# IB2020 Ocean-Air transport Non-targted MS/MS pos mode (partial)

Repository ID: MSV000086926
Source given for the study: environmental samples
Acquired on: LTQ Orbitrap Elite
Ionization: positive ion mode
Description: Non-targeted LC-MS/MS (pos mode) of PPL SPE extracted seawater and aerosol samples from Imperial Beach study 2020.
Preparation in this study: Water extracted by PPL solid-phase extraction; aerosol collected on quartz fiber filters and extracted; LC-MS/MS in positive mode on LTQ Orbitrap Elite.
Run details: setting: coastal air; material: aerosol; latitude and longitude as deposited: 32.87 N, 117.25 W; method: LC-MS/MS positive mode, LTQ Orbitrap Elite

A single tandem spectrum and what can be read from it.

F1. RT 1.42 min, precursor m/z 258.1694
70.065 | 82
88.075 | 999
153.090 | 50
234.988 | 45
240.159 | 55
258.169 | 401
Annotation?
Ion C13H24NO4+, likely [M+H]+ of C13H23NO4; structure open.
Peaks:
- 70.065 C4H8N+
- 88.075 C4H10NO+
- 153.090 C9H13O2+
- 240.159 C13H22NO3+ loss of H2O
- 258.169 C13H24NO4+ (precursor)
